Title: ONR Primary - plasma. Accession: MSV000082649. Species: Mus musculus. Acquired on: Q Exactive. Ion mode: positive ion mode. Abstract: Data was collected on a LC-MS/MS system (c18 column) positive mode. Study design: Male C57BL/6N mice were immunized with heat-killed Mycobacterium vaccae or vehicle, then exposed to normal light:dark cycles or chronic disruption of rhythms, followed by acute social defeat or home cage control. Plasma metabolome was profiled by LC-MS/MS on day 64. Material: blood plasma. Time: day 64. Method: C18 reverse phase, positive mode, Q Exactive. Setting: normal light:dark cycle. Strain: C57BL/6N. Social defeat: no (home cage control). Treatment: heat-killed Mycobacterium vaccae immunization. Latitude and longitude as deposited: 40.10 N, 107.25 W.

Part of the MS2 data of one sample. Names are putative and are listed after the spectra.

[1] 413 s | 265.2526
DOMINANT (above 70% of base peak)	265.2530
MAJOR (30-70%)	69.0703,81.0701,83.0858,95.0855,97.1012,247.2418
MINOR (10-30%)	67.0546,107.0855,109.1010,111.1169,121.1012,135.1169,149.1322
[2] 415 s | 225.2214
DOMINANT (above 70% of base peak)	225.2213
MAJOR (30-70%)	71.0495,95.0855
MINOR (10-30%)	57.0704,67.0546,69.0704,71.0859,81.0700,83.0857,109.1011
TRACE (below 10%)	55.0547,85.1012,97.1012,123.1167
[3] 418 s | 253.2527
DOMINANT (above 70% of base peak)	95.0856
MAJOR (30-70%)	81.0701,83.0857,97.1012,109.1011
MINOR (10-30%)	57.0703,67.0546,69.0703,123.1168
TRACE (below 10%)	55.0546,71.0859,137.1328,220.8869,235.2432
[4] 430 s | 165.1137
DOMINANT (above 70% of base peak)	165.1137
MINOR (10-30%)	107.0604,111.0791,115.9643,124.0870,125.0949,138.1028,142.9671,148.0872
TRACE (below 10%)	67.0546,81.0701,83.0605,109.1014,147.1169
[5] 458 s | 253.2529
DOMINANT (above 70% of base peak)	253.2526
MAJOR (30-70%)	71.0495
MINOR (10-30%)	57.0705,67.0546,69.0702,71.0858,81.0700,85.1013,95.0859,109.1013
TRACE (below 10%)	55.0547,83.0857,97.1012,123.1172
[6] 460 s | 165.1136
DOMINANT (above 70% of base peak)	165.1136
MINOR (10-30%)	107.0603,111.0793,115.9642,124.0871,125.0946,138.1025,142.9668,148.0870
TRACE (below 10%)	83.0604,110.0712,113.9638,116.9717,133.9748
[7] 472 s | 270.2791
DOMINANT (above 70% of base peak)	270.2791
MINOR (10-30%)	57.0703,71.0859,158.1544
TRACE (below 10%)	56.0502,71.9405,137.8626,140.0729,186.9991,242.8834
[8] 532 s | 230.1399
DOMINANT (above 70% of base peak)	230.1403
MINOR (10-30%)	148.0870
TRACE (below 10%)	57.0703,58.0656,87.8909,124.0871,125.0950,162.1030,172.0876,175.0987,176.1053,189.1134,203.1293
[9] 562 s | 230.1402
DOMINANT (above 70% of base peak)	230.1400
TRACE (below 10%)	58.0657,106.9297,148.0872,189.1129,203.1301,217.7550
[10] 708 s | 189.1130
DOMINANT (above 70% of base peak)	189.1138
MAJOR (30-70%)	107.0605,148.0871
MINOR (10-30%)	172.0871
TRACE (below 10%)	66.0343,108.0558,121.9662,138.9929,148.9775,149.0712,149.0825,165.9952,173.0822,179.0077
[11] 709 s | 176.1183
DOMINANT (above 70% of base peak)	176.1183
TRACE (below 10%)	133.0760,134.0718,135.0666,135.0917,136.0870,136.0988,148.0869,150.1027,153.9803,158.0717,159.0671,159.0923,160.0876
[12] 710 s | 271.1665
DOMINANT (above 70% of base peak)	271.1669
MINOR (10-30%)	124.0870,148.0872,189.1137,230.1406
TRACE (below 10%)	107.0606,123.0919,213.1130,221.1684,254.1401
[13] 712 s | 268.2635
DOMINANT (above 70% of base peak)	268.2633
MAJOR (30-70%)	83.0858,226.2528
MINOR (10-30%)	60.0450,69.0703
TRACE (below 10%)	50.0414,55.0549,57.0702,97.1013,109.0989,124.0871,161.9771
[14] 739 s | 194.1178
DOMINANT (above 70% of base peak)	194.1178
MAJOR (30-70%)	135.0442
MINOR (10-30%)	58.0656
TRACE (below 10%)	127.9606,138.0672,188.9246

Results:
1 (265.2526): C18H34O2, seen as [M+H-H2O]+: FA 18:1.
Fragment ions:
m/z 67.0546 C5H7+
m/z 69.0703 C5H9+
m/z 81.0701 C6H9+
m/z 83.0858 C6H11+
m/z 95.0855 C7H11+
m/z 97.1012 C7H13+
m/z 107.0855 C8H11+
m/z 109.1010 C8H13+
m/z 111.1169 C8H15+
m/z 121.1012 C9H13+
m/z 135.1169 C10H15+
m/z 149.1322 C11H17+
m/z 247.2418 C18H31+ (H2O lost)
m/z 265.2530 C18H33O+ (precursor)
2 (225.2214): Composition C15H29O+; not identified further.
Fragment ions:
m/z 55.0547 C4H7+
m/z 57.0704 C4H9+
m/z 67.0546 C5H7+
m/z 69.0704 C5H9+
m/z 71.0495 C4H7O+
m/z 71.0859 C5H11+
m/z 81.0700 C6H9+
m/z 83.0857 C6H11+
m/z 85.1012 C6H13+
m/z 95.0855 C7H11+
m/z 97.1012 C7H13+
m/z 109.1011 C8H13+
m/z 123.1167 C9H15+
m/z 225.2213 C15H29O+ (precursor)
3 (253.2527): Composition C17H33O+; not identified further. (p = 1.00).
Fragment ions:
m/z 55.0546 C4H7+
m/z 57.0703 C4H9+
m/z 67.0546 C5H7+
m/z 69.0703 C5H9+
m/z 71.0859 C5H11+
m/z 81.0701 C6H9+
m/z 83.0857 C6H11+
m/z 95.0856 C7H11+
m/z 97.1012 C7H13+
m/z 109.1011 C8H13+
m/z 123.1168 C9H15+
m/z 137.1328 C10H17+
4 (165.1137): Composition C8H13N4+; not identified further.
Fragment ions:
m/z 67.0546 C5H7+ (C3H6N4 lost)
m/z 81.0701 C6H9+ (C2H4N4 lost)
m/z 83.0605 C4H7N2+ (C4H6N2 lost)
m/z 107.0604 C6H7N2+ (C2H6N2 lost)
m/z 124.0870 C6H10N3+ (C2H3N lost)
m/z 138.1028 C7H12N3+ (HCN lost)
m/z 148.0872 C8H10N3+ (NH3 lost)
m/z 165.1137 C8H13N4+ (precursor)
5 (253.2529): Composition C17H33O+; not identified further.
Fragment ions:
m/z 55.0547 C4H7+
m/z 57.0705 C4H9+
m/z 67.0546 C5H7+
m/z 69.0702 C5H9+
m/z 71.0495 C4H7O+
m/z 71.0858 C5H11+
m/z 81.0700 C6H9+
m/z 83.0857 C6H11+
m/z 85.1013 C6H13+
m/z 95.0859 C7H11+
m/z 97.1012 C7H13+
m/z 109.1013 C8H13+
m/z 123.1172 C9H15+
m/z 253.2526 C17H33O+ (precursor)
6 (165.1136): Composition C8H13N4+; not identified further. (p = 1.00).
Fragment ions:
m/z 83.0604 C4H7N2+ (C4H6N2 lost)
m/z 107.0603 C6H7N2+ (C2H6N2 lost)
m/z 110.0712 C5H8N3+ (C3H5N lost)
m/z 124.0871 C6H10N3+ (C2H3N lost)
m/z 138.1025 C7H12N3+ (HCN lost)
m/z 148.0870 C8H10N3+ (NH3 lost)
m/z 165.1136 C8H13N4+ (precursor)
7 (270.2791): C17H36NO+; most likely C17H35NO as [M+H]+. No structure assigned. (p = 0.94).
Fragment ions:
m/z 56.0502 C3H6N+
m/z 57.0703 C4H9+
m/z 71.0859 C5H11+
m/z 158.1544 C9H20NO+
m/z 270.2791 C17H36NO+ (precursor)
Chance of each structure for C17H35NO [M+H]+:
N,N-bis(2-ethylhexyl)formamide, CCCCC(CC)CN(C=O)CC(CC)CCCC 0.28
N,N-dioctylformamide, CCCCCCCCN(C=O)CCCCCCCC 0.06
N-octylnonanamide, CCCCCCCCNC(=O)CCCCCCCC 0.04
none of these 0.62
8 (230.1399): Tentative composition C12H16N5+. (p = 0.88).
Fragment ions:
m/z 57.0703 C4H9+
m/z 58.0656 C3H8N+
m/z 124.0871 C6H10N3+
m/z 148.0870 C8H10N3+ (C4H6N2 lost)
m/z 162.1030 C9H12N3+ (C3H4N2 lost)
m/z 172.0876 C10H10N3+ (C2H6N2 lost)
m/z 175.0987 C9H11N4+ (C3H5N lost)
m/z 176.1053 C9H12N4+•
m/z 189.1134 C10H13N4+ (C2H3N lost)
m/z 203.1293 C11H15N4+ (HCN lost)
m/z 230.1403 C12H16N5+ (precursor)
9 (230.1402): Composition C12H16N5+; not identified further. This ion alone may not settle the call.
Fragment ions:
m/z 58.0657 C3H8N+
m/z 148.0872 C8H10N3+ (C4H6N2 lost)
m/z 189.1129 C10H13N4+ (C2H3N lost)
m/z 203.1301 C11H15N4+ (HCN lost)
m/z 230.1400 C12H16N5+ (precursor)
10 (189.1130): Composition C10H13N4+; not identified further.
Fragment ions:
m/z 66.0343 C4H4N+
m/z 107.0605 C6H7N2+ (C4H6N2 lost)
m/z 148.0871 C8H10N3+ (C2H3N lost)
m/z 172.0871 C10H10N3+ (NH3 lost)
m/z 189.1138 C10H13N4+ (precursor)
11 (176.1183): Composition C10H14N3+; not identified further. (p = 0.99).
Fragment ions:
m/z 133.0760 C8H9N2+ (C2H5N lost)
m/z 134.0718 C7H8N3+ (C3H6 lost)
m/z 135.0917 C8H11N2+ (C2H3N lost)
m/z 136.0870 C7H10N3+ (C3H4 lost)
m/z 136.0988 C8H12N2+•
m/z 148.0869 C8H10N3+ (C2H4 lost)
m/z 150.1027 C8H12N3+ (C2H2 lost)
m/z 159.0923 C10H11N2+ (NH3 lost)
m/z 160.0876 C9H10N3+ (CH4 lost)
m/z 176.1183 C10H14N3+ (precursor)
12 (271.1665): Tentative composition C14H19N6+.
Fragment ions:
m/z 107.0606 C6H7N2+
m/z 123.0919 C7H11N2+
m/z 124.0870 C6H10N3+
m/z 148.0872 C8H10N3+
m/z 189.1137 C10H13N4+ (C4H6N2 lost)
m/z 213.1130 C12H13N4+ (C2H6N2 lost)
m/z 230.1406 C12H16N5+ (C2H3N lost)
m/z 254.1401 C14H16N5+ (NH3 lost)
m/z 271.1669 C14H19N6+ (precursor)
13 (268.2635): Composition C17H34NO+; not identified further. (p = 1.00).
Fragment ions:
m/z 55.0549 C4H7+
m/z 57.0702 C4H9+
m/z 60.0450 C2H6NO+
m/z 69.0703 C5H9+
m/z 83.0858 C6H11+
m/z 97.1013 C7H13+
m/z 226.2528 C15H32N+ (C2H2O lost)
m/z 268.2633 C17H34NO+ (precursor)
14 (194.1178): C11H16NO2+; most likely C11H15NO2 as [M+H]+. No structure assigned. (p = 0.91).
Fragment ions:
m/z 58.0656 C3H8N+
m/z 135.0442 C8H7O2+ (C3H9N lost)
m/z 194.1178 C11H16NO2+ (precursor)
Chance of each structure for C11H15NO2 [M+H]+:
1,3-Benzodioxolylbutanamine, CCC(N)Cc1ccc2c(c1)OCO2 0.13
CNC(C)Cc1cccc(C(=O)O)c1 (in silico) 0.06
3-[[ethyl(methyl)amino]methyl]benzoic acid, CCN(C)Cc1cccc(C(=O)O)c1 0.04
none of these 0.77
